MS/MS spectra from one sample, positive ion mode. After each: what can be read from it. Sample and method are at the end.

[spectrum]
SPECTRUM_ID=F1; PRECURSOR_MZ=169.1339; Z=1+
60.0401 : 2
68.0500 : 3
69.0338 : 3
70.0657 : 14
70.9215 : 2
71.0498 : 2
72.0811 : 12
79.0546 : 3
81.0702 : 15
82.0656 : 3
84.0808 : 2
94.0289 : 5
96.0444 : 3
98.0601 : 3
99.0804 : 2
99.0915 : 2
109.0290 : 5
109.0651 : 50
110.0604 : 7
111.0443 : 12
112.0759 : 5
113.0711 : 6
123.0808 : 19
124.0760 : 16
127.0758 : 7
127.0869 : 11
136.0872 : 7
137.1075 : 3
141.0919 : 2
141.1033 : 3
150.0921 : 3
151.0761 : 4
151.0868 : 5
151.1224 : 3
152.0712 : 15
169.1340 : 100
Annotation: The ion is C9H17N2O+. Possibly formed in the source. (p = 0.99). tR 0.7 min.
Assigned peaks: m/z 68.0500 C4H6N+; m/z 69.0338 C4H5O+; m/z 70.0657 C4H8N+ (C5H9NO lost); m/z 72.0811 C4H10N+ (C5H7NO lost); m/z 79.0546 C6H7+ (C3H10N2O lost); m/z 81.0702 C6H9+ (C3H8N2O lost); m/z 82.0656 C5H8N+ (C4H9NO lost); m/z 84.0808 C5H10N+ (C4H7NO lost); m/z 96.0444 C5H6NO+ (C4H11N lost); m/z 98.0601 C5H8NO+ (C4H9N lost); m/z 99.0804 C6H11O+ (C3H6N2 lost); m/z 99.0915 C5H11N2+ (C4H6O lost); m/z 109.0651 C7H9O+ (C2H8N2 lost); m/z 110.0604 C6H8NO+ (C3H9N lost); m/z 112.0759 C6H10NO+ (C3H7N lost); m/z 113.0711 C5H9N2O+ (C4H8 lost); m/z 123.0808 C8H11O+ (CH6N2 lost); m/z 124.0760 C7H10NO+ (C2H7N lost); m/z 127.0869 C6H11N2O+ (C3H6 lost); m/z 137.1075 C8H13N2+ (CH4O lost); m/z 141.1033 C7H13N2O+ (C2H4 lost); m/z 169.1340 C9H17N2O+ precursor

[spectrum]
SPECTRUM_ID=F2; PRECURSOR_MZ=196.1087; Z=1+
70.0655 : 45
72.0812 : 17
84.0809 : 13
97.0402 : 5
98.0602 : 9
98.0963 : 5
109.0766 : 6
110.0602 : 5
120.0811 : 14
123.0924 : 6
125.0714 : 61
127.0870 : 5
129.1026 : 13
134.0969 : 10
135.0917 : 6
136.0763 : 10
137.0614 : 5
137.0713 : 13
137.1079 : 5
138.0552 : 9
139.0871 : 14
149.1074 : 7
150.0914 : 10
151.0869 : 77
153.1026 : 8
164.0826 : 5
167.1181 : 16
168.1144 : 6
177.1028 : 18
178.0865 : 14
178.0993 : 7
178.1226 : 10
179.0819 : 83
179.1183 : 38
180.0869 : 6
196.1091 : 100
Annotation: Tentative composition C9H14N3O2+. (p = 0.89). tR 0.8 min.
Assigned peaks: m/z 70.0655 C4H8N+; m/z 72.0812 C4H10N+; m/z 84.0809 C5H10N+; m/z 97.0402 C4H5N2O+ (C5H9NO lost); m/z 98.0602 C5H8NO+ (C4H6N2O lost); m/z 98.0963 C6H12N+ (C3H2N2O2 lost); m/z 109.0766 C6H9N2+ (C3H5NO2 lost); m/z 110.0602 C6H8NO+ (C3H6N2O lost); m/z 120.0811 C8H10N+ (CH4N2O2 lost); m/z 123.0924 C7H11N2+ (C2H3NO2 lost); m/z 125.0714 C6H9N2O+ (C3H5NO lost); m/z 127.0870 C6H11N2O+ (C3H3NO lost); m/z 129.1026 C6H13N2O+ (C3HNO lost); m/z 135.0917 C8H11N2+ (CH3NO2 lost); m/z 136.0763 C8H10NO+ (CH4N2O lost); m/z 137.0713 C7H9N2O+ (C2H5NO lost); m/z 137.1079 C8H13N2+ (CHNO2 lost); m/z 138.0552 C7H8NO2+ (C2H6N2 lost); m/z 139.0871 C7H11N2O+ (C2H3NO lost); m/z 151.0869 C8H11N2O+ (CH3NO lost); m/z 153.1026 C8H13N2O+ (HNCO lost); m/z 164.0826 C8H10N3O+ (CH4O lost); m/z 168.1144 C8H14N3O+ (CO lost); m/z 179.0819 C9H11N2O2+ (NH3 lost); m/z 196.1091 C9H14N3O2+ precursor

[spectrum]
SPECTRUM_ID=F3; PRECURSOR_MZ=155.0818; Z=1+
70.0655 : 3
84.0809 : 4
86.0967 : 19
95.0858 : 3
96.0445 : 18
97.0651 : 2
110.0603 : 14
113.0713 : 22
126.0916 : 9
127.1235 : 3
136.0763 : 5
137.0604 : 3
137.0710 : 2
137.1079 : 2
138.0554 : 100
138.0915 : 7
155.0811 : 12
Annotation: The ion is C7H11N2O2+. Possibly formed in the source. (p = 1.00). tR 0.8 min.
Assigned peaks: m/z 96.0445 C5H6NO+ (C2H5NO lost); m/z 110.0603 C6H8NO+ (CH3NO lost); m/z 113.0713 C5H9N2O+ (C2H2O lost); m/z 138.0554 C7H8NO2+ (NH3 lost); m/z 155.0811 C7H11N2O2+ precursor

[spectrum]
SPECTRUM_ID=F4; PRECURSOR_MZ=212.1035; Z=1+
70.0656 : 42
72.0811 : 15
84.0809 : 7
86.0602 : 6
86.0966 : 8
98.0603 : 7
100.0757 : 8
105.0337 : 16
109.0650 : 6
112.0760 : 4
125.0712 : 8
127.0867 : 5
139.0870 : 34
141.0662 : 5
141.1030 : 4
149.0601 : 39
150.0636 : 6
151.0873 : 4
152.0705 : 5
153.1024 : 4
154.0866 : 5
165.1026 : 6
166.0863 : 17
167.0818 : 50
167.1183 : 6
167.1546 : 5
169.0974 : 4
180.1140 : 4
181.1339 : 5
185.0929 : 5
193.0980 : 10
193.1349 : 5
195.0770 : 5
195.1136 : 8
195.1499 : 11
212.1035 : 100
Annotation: Likely formula C9H13N3O3 ([M+H]+, ion C9H14N3O3+). (p = 0.85). tR 0.9 min.
Assigned peaks: m/z 70.0656 C4H8N+; m/z 72.0811 C4H10N+; m/z 84.0809 C5H10N+; m/z 86.0602 C4H8NO+; m/z 86.0966 C5H12N+; m/z 98.0603 C5H8NO+; m/z 100.0757 C5H10NO+; m/z 105.0337 C7H5O+; m/z 109.0650 C7H9O+; m/z 112.0760 C6H10NO+; m/z 125.0712 C6H9N2O+ (C3H5NO2 lost); m/z 127.0867 C6H11N2O+ (C3H3NO2 lost); m/z 139.0870 C7H11N2O+ (C2H3NO2 lost); m/z 141.0662 C6H9N2O2+ (C3H5NO lost); m/z 141.1030 C7H13N2O+ (C2HNO2 lost); m/z 151.0873 C8H11N2O+ (CH3NO2 lost); m/z 152.0705 C8H10NO2+ (CH4N2O lost); m/z 153.1024 C8H13N2O+ (CHNO2 lost); m/z 154.0866 C8H12NO2+ (CH2N2O lost); m/z 167.0818 C8H11N2O2+ (CH3NO lost); m/z 169.0974 C8H13N2O2+ (HNCO lost); m/z 185.0929 C8H13N2O3+ (HCN lost); m/z 195.0770 C9H11N2O3+ (NH3 lost); m/z 212.1035 C9H14N3O3+ precursor

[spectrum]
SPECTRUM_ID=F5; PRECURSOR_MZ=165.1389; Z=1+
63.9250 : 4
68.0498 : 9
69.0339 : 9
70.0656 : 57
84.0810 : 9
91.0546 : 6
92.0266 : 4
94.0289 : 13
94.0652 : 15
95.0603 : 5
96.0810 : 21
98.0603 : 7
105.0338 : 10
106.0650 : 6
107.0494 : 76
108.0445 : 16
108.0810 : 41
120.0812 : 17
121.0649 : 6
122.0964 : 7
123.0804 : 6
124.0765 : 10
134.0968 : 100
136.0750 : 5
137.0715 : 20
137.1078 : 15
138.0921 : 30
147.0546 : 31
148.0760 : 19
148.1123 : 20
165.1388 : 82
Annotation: The ion is C10H17N2+. (p = 0.98). tR 1.0 min.
Assigned peaks: m/z 68.0498 C4H6N+ (C6H11N lost); m/z 70.0656 C4H8N+ (C6H9N lost); m/z 84.0810 C5H10N+ (C5H7N lost); m/z 91.0546 C7H7+ (C3H10N2 lost); m/z 94.0652 C6H8N+ (C4H9N lost); m/z 95.0603 C5H7N2+ (C5H10 lost); m/z 96.0810 C6H10N+ (C4H7N lost); m/z 106.0650 C7H8N+ (C3H9N lost); m/z 108.0810 C7H10N+ (C3H7N lost); m/z 120.0812 C8H10N+ (C2H7N lost); m/z 122.0964 C8H12N+ (C2H5N lost); m/z 134.0968 C9H12N+ (CH5N lost); m/z 137.1078 C8H13N2+ (C2H4 lost); m/z 148.1123 C10H14N+ (NH3 lost); m/z 165.1388 C10H17N2+ precursor
Structure candidates for C10H16N2 [M+H]+, most likely first: 1-methyl-2-(1-methylpyrrolidin-2-yl)pyrrole, CN1CCCC1c1cccn1C: 10%; other: 90%

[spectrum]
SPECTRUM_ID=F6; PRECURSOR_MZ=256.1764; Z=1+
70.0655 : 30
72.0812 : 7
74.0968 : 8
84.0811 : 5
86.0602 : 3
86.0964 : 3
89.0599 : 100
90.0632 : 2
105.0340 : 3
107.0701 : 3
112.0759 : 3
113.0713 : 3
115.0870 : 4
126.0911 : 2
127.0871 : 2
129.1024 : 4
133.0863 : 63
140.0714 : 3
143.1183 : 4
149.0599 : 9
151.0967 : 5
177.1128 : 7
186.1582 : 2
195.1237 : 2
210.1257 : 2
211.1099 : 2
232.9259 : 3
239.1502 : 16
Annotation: The ion is C10H26NO6+. Class: Organooxygen compounds. (p = 0.99). tR 1.0 min.
Assigned peaks: m/z 89.0599 C4H9O2+; m/z 133.0863 C6H13O3+; m/z 151.0967 C6H15O4+; m/z 177.1128 C8H17O4+ (C2H9NO2 lost); m/z 239.1502 C10H23O6+ (NH3 lost)

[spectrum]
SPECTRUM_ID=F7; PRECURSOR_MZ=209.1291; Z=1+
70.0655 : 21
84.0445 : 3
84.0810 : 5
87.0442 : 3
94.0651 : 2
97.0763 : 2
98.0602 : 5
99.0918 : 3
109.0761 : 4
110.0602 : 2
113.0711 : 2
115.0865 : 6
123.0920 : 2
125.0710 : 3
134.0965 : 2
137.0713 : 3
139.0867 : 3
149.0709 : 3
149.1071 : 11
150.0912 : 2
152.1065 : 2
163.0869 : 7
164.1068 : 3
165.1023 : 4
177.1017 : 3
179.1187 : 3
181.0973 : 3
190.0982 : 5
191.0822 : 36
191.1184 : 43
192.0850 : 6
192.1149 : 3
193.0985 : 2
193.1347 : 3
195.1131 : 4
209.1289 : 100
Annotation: The ion is C11H17N2O2+. (p = 0.91). tR 0.7 min.
Assigned peaks: m/z 70.0655 C4H8N+; m/z 84.0445 C4H6NO+; m/z 84.0810 C5H10N+; m/z 87.0442 C4H7O2+; m/z 94.0651 C6H8N+; m/z 97.0763 C5H9N2+; m/z 98.0602 C5H8NO+; m/z 99.0918 C5H11N2+; m/z 109.0761 C6H9N2+; m/z 110.0602 C6H8NO+ (C5H9NO lost); m/z 113.0711 C5H9N2O+ (C6H8O lost); m/z 115.0865 C5H11N2O+ (C6H6O lost); m/z 123.0920 C7H11N2+ (C4H6O2 lost); m/z 125.0710 C6H9N2O+ (C5H8O lost); m/z 134.0965 C9H12N+ (C2H5NO2 lost); m/z 137.0713 C7H9N2O+ (C4H8O lost); m/z 139.0867 C7H11N2O+ (C4H6O lost); m/z 149.0709 C8H9N2O+ (C3H8O lost); m/z 149.1071 C9H13N2+ (C2H4O2 lost); m/z 150.0912 C9H12NO+ (C2H5NO lost); m/z 152.1065 C9H14NO+ (C2H3NO lost); m/z 163.0869 C9H11N2O+ (C2H6O lost); m/z 164.1068 C10H14NO+ (CH3NO lost); m/z 165.1023 C9H13N2O+ (C2H4O lost); m/z 179.1187 C10H15N2O+ (CH2O lost); m/z 181.0973 C9H13N2O2+ (C2H4 lost); m/z 191.1184 C11H15N2O+ (H2O lost); m/z 193.0985 C10H13N2O2+ (CH4 lost); m/z 195.1131 C10H15N2O2+ (CH2 lost); m/z 209.1289 C11H17N2O2+ precursor

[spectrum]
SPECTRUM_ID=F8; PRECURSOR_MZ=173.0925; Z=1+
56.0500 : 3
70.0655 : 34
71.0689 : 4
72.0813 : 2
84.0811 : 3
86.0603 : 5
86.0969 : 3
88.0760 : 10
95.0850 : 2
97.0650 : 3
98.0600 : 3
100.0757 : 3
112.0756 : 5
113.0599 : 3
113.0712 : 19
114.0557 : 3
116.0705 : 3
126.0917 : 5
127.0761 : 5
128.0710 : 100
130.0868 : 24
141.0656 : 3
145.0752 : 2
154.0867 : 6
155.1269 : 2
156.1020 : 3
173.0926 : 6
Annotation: Likely formula C7H12N2O3 ([M+H]+, ion C7H13N2O3+). Class: Carboxylic acids and derivatives. (p = 0.97). tR 0.8 min.
Assigned peaks: m/z 70.0655 C4H8N+; m/z 86.0603 C4H8NO+ (C3H5NO2 lost); m/z 88.0760 C4H10NO+ (C3H3NO2 lost); m/z 112.0756 C6H10NO+ (CH3NO2 lost); m/z 113.0712 C5H9N2O+ (C2H4O2 lost); m/z 128.0710 C6H10NO2+ (CH3NO lost); m/z 130.0868 C6H12NO2+ (HNCO lost); m/z 173.0926 C7H13N2O3+ precursor
Structure candidates for C7H12N2O3 [M+H]+, most likely first: methyl (2S)-1-carbamoylpyrrolidine-2-carboxylate, COC(=O)C1CCCN1C(N)=O: 37%; other: 63%

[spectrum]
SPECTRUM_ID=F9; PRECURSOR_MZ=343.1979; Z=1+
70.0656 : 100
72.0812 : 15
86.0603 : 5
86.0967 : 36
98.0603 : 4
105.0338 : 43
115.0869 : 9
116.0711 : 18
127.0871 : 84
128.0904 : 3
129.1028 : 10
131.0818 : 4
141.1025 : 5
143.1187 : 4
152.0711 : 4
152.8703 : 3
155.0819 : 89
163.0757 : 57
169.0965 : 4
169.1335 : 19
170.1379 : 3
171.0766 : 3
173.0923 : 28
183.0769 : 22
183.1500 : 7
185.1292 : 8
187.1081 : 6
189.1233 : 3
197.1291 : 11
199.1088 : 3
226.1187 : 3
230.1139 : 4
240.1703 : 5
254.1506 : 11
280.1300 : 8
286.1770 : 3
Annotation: Likely formula C15H26N4O5 ([M+H]+, ion C15H27N4O5+). Class: Polypeptides. (p = 0.99). tR 0.9 min.
Assigned peaks: m/z 70.0656 C4H8N+; m/z 72.0812 C4H10N+; m/z 86.0603 C4H8NO+; m/z 86.0967 C5H12N+; m/z 105.0338 C7H5O+; m/z 115.0869 C5H11N2O+; m/z 116.0711 C5H10NO2+; m/z 127.0871 C6H11N2O+; m/z 129.1028 C6H13N2O+; m/z 131.0818 C5H11N2O2+; m/z 141.1025 C7H13N2O+; m/z 143.1187 C7H15N2O+; m/z 155.0819 C7H11N2O2+; m/z 163.0757 C10H11O2+; m/z 169.1335 C9H17N2O+; m/z 173.0923 C7H13N2O3+; m/z 183.0769 C8H11N2O3+; m/z 183.1500 C10H19N2O+; m/z 185.1292 C9H17N2O2+; m/z 187.1081 C8H15N2O3+; m/z 197.1291 C10H17N2O2+; m/z 240.1703 C12H22N3O2+; m/z 254.1506 C12H20N3O3+ (C3H7NO2 lost); m/z 280.1300 C13H18N3O4+ (C2H9NO lost)

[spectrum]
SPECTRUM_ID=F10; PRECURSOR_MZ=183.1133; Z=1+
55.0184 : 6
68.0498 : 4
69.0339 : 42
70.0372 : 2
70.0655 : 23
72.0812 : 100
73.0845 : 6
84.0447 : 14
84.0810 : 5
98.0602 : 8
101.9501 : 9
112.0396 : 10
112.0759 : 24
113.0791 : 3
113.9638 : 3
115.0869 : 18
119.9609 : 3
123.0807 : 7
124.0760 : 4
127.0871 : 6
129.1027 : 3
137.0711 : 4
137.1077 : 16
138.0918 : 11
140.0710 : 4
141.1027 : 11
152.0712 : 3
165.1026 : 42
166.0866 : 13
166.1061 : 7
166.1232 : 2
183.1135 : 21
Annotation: The ion is C9H15N2O2+. (p = 0.99). tR 1.0 min.
Assigned peaks: m/z 55.0184 C3H3O+; m/z 69.0339 C4H5O+; m/z 70.0655 C4H8N+; m/z 72.0812 C4H10N+; m/z 84.0447 C4H6NO+ (C5H9NO lost); m/z 84.0810 C5H10N+ (C4H5NO2 lost); m/z 98.0602 C5H8NO+ (C4H7NO lost); m/z 112.0396 C5H6NO2+ (C4H9N lost); m/z 112.0759 C6H10NO+ (C3H5NO lost); m/z 115.0869 C5H11N2O+ (C4H4O lost); m/z 123.0807 C8H11O+ (CH4N2O lost); m/z 124.0760 C7H10NO+ (C2H5NO lost); m/z 127.0871 C6H11N2O+ (C3H4O lost); m/z 137.0711 C7H9N2O+ (C2H6O lost); m/z 137.1077 C8H13N2+ (CH2O2 lost); m/z 138.0918 C8H12NO+ (CH3NO lost); m/z 140.0710 C7H10NO2+ (C2H5N lost); m/z 141.1027 C7H13N2O+ (C2H2O lost); m/z 165.1026 C9H13N2O+ (H2O lost); m/z 166.0866 C9H12NO2+ (NH3 lost); m/z 183.1135 C9H15N2O2+ precursor

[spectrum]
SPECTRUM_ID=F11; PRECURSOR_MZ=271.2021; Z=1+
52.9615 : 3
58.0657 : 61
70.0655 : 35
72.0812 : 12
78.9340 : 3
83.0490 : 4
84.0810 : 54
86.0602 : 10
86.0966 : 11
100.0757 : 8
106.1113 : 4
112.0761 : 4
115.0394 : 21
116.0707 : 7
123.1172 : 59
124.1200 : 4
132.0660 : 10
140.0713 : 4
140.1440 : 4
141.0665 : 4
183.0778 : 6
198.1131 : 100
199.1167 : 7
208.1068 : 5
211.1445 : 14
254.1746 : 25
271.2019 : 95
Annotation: Likely formula C14H26N2O3 ([M+H]+, ion C14H27N2O3+). (p = 0.98). tR 0.8 min.
Assigned peaks: m/z 58.0657 C3H8N+; m/z 70.0655 C4H8N+; m/z 72.0812 C4H10N+; m/z 84.0810 C5H10N+; m/z 86.0602 C4H8NO+; m/z 86.0966 C5H12N+; m/z 100.0757 C5H10NO+; m/z 115.0394 C5H7O3+; m/z 116.0707 C5H10NO2+; m/z 123.1172 C9H15+; m/z 132.0660 C5H10NO3+; m/z 140.0713 C7H10NO2+; m/z 140.1440 C9H18N+; m/z 198.1131 C10H16NO3+ (C4H11N lost); m/z 211.1445 C11H19N2O2+ (C3H8O lost); m/z 271.2019 C14H27N2O3+ precursor
Structure candidates for C14H26N2O3 [M+H]+, most likely first: COC(=O)CCC(=O)NC1CC(C)(C)NC(C)(C)C1: 19%; CC1(C)CC(NC(=O)CCCC(=O)O)CC(C)(C)N1: 13%; other: 68%

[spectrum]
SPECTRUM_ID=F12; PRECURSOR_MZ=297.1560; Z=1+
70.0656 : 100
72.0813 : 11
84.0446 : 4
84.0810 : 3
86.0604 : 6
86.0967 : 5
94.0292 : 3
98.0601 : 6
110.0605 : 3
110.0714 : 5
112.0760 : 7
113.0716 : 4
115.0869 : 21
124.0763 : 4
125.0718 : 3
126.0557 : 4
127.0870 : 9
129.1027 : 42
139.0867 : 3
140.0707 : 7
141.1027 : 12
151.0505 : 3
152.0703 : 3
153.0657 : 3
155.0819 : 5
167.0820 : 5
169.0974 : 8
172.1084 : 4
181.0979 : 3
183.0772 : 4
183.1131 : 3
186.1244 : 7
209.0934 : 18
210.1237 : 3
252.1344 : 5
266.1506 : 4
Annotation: Likely formula C13H20N4O4 ([M+H]+, ion C13H21N4O4+). (p = 0.97). tR 0.7 min.
Assigned peaks: m/z 70.0656 C4H8N+; m/z 72.0813 C4H10N+; m/z 84.0446 C4H6NO+; m/z 86.0604 C4H8NO+; m/z 86.0967 C5H12N+; m/z 98.0601 C5H8NO+; m/z 110.0714 C5H8N3+; m/z 112.0760 C6H10NO+; m/z 115.0869 C5H11N2O+; m/z 126.0557 C6H8NO2+; m/z 127.0870 C6H11N2O+; m/z 129.1027 C6H13N2O+; m/z 140.0707 C7H10NO2+; m/z 141.1027 C7H13N2O+; m/z 155.0819 C7H11N2O2+; m/z 167.0820 C8H11N2O2+; m/z 169.0974 C8H13N2O2+; m/z 186.1244 C8H16N3O2+; m/z 209.0934 C10H13N2O3+ (C3H8N2O lost); m/z 252.1344 C12H18N3O3+ (CH3NO lost)

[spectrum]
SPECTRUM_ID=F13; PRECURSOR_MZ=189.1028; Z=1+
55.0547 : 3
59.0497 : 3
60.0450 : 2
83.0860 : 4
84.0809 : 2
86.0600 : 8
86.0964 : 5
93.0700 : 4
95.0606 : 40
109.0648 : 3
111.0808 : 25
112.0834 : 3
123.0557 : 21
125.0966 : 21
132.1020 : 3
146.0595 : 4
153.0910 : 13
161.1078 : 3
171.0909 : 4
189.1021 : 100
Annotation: Tentative composition C11H13N2O+. (p = 0.55). tR 0.8 min.
Assigned peaks: m/z 55.0547 C4H7+; m/z 59.0497 C3H7O+; m/z 60.0450 C2H6NO+; m/z 84.0809 C5H10N+; m/z 86.0600 C4H8NO+; m/z 93.0700 C7H9+ (C4H4N2O lost); m/z 95.0606 C5H7N2+ (C6H6O lost); m/z 109.0648 C7H9O+ (C4H4N2 lost); m/z 111.0808 C7H11O+ (C4H2N2 lost); m/z 123.0557 C6H7N2O+ (C5H6 lost); m/z 146.0595 C9H8NO+ (C2H5N lost); m/z 161.1078 C10H13N2+ (CO lost); m/z 189.1021 C11H13N2O+ precursor

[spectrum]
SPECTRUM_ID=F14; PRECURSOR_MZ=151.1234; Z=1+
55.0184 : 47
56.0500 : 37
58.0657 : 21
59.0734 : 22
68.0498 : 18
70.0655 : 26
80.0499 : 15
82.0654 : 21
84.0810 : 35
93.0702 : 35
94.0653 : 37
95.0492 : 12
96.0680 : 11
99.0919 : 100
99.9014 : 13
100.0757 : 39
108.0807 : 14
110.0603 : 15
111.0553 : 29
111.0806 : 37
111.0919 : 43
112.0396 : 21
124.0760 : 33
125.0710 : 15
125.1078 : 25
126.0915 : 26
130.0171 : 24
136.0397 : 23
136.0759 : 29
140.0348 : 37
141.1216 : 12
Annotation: The ion is C9H15N2+. (p = 0.95). tR 1.0 min.
Assigned peaks: m/z 56.0500 C3H6N+ (C6H9N lost); m/z 58.0657 C3H8N+ (C6H7N lost); m/z 68.0498 C4H6N+ (C5H9N lost); m/z 70.0655 C4H8N+ (C5H7N lost); m/z 80.0499 C5H6N+ (C4H9N lost); m/z 82.0654 C5H8N+ (C4H7N lost); m/z 84.0810 C5H10N+ (C4H5N lost); m/z 93.0702 C7H9+ (C2H6N2 lost); m/z 94.0653 C6H8N+ (C3H7N lost); m/z 99.0919 C5H11N2+ (C4H4 lost); m/z 108.0807 C7H10N+ (C2H5N lost); m/z 111.0919 C6H11N2+ (C3H4 lost); m/z 125.1078 C7H13N2+ (C2H2 lost)

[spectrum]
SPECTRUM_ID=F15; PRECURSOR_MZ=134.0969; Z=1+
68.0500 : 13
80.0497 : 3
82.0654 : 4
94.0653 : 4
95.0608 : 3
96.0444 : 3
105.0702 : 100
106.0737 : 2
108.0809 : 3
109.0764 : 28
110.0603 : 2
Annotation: The ion is C9H12N+. Possibly formed in the source. (p = 0.96). tR 0.8 min.
Assigned peaks: m/z 68.0500 C4H6N+ (C5H6 lost); m/z 105.0702 C8H9+ (CH3N lost)

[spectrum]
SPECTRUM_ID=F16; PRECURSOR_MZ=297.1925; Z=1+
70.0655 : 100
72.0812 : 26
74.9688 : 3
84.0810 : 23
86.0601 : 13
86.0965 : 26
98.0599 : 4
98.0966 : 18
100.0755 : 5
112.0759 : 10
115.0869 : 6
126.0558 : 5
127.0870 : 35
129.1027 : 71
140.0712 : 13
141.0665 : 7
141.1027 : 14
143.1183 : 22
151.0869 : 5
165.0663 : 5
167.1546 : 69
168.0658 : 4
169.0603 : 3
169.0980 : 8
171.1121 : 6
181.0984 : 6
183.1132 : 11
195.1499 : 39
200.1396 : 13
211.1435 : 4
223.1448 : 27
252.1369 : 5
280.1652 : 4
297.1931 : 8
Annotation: Likely formula C14H24N4O3 ([M+H]+, ion C14H25N4O3+). Class: Carboxylic acids and derivatives. (p = 0.97). tR 1.0 min.
Assigned peaks: m/z 70.0655 C4H8N+; m/z 72.0812 C4H10N+; m/z 84.0810 C5H10N+; m/z 86.0601 C4H8NO+; m/z 86.0965 C5H12N+; m/z 98.0599 C5H8NO+; m/z 98.0966 C6H12N+; m/z 100.0755 C5H10NO+; m/z 112.0759 C6H10NO+; m/z 115.0869 C5H11N2O+; m/z 126.0558 C6H8NO2+; m/z 127.0870 C6H11N2O+; m/z 129.1027 C6H13N2O+; m/z 140.0712 C7H10NO2+; m/z 141.0665 C6H9N2O2+; m/z 141.1027 C7H13N2O+; m/z 143.1183 C7H15N2O+; m/z 151.0869 C8H11N2O+; m/z 165.0663 C8H9N2O2+; m/z 167.1546 C10H19N2+; m/z 169.0980 C8H13N2O2+; m/z 181.0984 C9H13N2O2+; m/z 183.1132 C9H15N2O2+; m/z 195.1499 C11H19N2O+; m/z 200.1396 C9H18N3O2+ (C5H7NO lost); m/z 223.1448 C12H19N2O2+ (C2H6N2O lost); m/z 297.1931 C14H25N4O3+ precursor

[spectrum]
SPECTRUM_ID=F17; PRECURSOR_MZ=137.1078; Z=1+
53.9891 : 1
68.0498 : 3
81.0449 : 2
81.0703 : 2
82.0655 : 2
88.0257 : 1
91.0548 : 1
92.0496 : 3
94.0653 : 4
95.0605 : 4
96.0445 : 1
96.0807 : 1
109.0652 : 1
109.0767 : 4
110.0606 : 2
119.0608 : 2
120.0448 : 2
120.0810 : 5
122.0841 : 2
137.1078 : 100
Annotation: The ion is C8H13N2+. (p = 0.92). tR 0.7 min.
Assigned peaks: m/z 68.0498 C4H6N+ (C4H7N lost); m/z 81.0449 C4H5N2+ (C4H8 lost); m/z 81.0703 C6H9+ (C2H4N2 lost); m/z 82.0655 C5H8N+ (C3H5N lost); m/z 91.0548 C7H7+ (CH6N2 lost); m/z 92.0496 C6H6N+ (C2H7N lost); m/z 94.0653 C6H8N+ (C2H5N lost); m/z 95.0605 C5H7N2+ (C3H6 lost); m/z 96.0807 C6H10N+ (C2H3N lost); m/z 109.0767 C6H9N2+ (C2H4 lost); m/z 120.0810 C8H10N+ (NH3 lost); m/z 122.0841 C7H10N2+•; m/z 137.1078 C8H13N2+ precursor

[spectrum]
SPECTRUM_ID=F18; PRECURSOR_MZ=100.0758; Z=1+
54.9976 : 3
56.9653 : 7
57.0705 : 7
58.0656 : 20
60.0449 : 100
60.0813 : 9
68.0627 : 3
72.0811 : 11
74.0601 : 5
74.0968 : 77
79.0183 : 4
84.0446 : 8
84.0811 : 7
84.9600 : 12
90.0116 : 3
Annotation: The ion is C5H10NO+. (p = 0.97). tR 0.7 min.
Assigned peaks: m/z 57.0705 C4H9+ (HNCO lost); m/z 58.0656 C3H8N+ (C2H2O lost); m/z 60.0449 C2H6NO+ (C3H4 lost); m/z 72.0811 C4H10N+ (CO lost); m/z 74.0601 C3H8NO+ (C2H2 lost); m/z 84.0446 C4H6NO+ (CH4 lost)

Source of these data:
Sample origin: Homo sapiens
Acquired on: Q Exactive
Preparation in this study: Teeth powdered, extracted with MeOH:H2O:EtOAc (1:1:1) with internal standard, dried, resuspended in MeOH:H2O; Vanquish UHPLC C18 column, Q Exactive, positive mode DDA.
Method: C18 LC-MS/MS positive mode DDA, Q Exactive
Treatment: hydrogen peroxide bleaching
Material: tooth crown (enamel and dentin)
Study: phase 3 300 human teeth samples
